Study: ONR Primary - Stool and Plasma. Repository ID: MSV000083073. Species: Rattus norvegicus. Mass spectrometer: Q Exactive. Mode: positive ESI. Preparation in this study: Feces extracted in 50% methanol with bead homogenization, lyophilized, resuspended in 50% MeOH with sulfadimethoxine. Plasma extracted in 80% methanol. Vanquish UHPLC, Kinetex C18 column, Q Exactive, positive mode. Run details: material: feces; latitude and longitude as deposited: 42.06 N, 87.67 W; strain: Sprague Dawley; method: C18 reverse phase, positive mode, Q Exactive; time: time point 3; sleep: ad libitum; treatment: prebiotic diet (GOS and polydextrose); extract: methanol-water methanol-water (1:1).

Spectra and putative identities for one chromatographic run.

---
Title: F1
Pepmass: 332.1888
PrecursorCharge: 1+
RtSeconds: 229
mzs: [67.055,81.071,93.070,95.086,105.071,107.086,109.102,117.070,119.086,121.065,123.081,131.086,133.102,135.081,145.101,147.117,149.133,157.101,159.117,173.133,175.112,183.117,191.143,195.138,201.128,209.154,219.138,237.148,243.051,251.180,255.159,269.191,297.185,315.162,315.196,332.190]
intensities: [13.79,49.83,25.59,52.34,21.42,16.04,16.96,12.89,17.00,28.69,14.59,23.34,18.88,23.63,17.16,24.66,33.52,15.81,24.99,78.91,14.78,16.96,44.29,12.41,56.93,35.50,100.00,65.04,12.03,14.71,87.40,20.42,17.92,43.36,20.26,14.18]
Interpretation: Composition C16H30NO4S+; not identified further. Estimated probability 0.90.
Fragment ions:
67.055: C5H7+
81.071: C6H9+
93.070: C7H9+
95.086: C7H11+
105.071: C8H9+
107.086: C8H11+
109.102: C8H13+
117.070: C9H9+
119.086: C9H11+
121.065: C8H9O+
123.081: C8H11O+
131.086: C10H11+
133.102: C10H13+
135.081: C9H11O+
145.101: C11H13+
147.117: C11H15+
149.133: C11H17+
157.101: C12H13+
159.117: C12H15+
173.133: C13H17+
175.112: C12H15O+
183.117: C14H15+
191.143: C13H19O+
195.138: C12H19O2+
201.128: C14H17O+
209.154: C13H21O2+
219.138: C14H19O2+
237.148: C14H21O3+ (C2H9NOS lost)
255.159: C14H23O4+ (C2H7NS lost)
315.162: C16H27O4S+ (NH3 lost)
332.190: C16H30NO4S+ precursor

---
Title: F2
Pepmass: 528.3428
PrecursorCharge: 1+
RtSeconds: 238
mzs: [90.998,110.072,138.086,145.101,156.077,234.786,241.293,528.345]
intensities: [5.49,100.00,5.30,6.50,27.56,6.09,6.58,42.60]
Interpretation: Composition C30H46N3O5+; not identified further. Estimated probability 1.00.
Fragment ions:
110.072: C5H8N3+
145.101: C11H13+
156.077: C6H10N3O2+
528.345: C30H46N3O5+ precursor

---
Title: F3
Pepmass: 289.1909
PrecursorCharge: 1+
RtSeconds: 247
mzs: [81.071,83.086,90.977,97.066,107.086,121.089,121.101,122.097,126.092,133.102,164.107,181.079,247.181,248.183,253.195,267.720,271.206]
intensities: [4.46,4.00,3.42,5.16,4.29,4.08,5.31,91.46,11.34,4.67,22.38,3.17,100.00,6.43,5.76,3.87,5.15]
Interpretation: Composition C17H25N2O2+; not identified further. Estimated probability 0.97.
Fragment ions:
81.071: C6H9+
97.066: C6H9O+
107.086: C8H11+
121.101: C9H13+
122.097: C8H12N+
126.092: C7H12NO+
133.102: C10H13+
164.107: C10H14NO+
247.181: C15H23N2O+ (C2H2O lost)

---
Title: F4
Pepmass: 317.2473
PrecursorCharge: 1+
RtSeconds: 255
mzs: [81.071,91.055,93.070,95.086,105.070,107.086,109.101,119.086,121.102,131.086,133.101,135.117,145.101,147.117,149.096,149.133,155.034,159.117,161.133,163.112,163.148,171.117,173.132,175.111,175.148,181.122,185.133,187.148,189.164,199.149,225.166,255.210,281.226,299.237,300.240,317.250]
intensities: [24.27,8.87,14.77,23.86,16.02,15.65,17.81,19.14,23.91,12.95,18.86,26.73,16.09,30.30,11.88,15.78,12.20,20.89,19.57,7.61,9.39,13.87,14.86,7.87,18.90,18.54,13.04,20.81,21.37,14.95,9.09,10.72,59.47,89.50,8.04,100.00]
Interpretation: Tentative: pregnenolone (C21H32O2, [M+H]+), CC(=O)C1CCC2C3CC=C4CC(O)CCC4(C)C3CCC12C, or a close isomer.
Fragment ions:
81.071: C6H9+
91.055: C7H7+
93.070: C7H9+
95.086: C7H11+
105.070: C8H9+
107.086: C8H11+
109.101: C8H13+
119.086: C9H11+
121.102: C9H13+
131.086: C10H11+
133.101: C10H13+
135.117: C10H15+
145.101: C11H13+
147.117: C11H15+
149.133: C11H17+
159.117: C12H15+
161.133: C12H17+
171.117: C13H15+
173.132: C13H17+
175.148: C13H19+
185.133: C14H17+
187.148: C14H19+
199.149: C15H19+
281.226: C21H29+ (2 H2O lost)
299.237: C21H31O+ (H2O lost)
317.250: C21H33O2+ precursor

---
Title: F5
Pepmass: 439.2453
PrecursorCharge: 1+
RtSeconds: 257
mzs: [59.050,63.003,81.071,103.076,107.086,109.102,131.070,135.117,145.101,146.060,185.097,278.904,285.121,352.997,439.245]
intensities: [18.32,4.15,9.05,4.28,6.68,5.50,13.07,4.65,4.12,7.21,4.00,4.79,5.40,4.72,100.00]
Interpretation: Composition C25H36NaO5+; not identified further. Another ion of the same compound would help confirm this. Estimated probability 0.98.
Fragment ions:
59.050: C3H7O+
81.071: C6H9+
103.076: C5H11O2+
107.086: C8H11+
109.102: C8H13+
131.070: C6H11O3+
135.117: C10H15+
145.101: C11H13+
185.097: C13H13O+
439.245: C25H36NaO5+ precursor
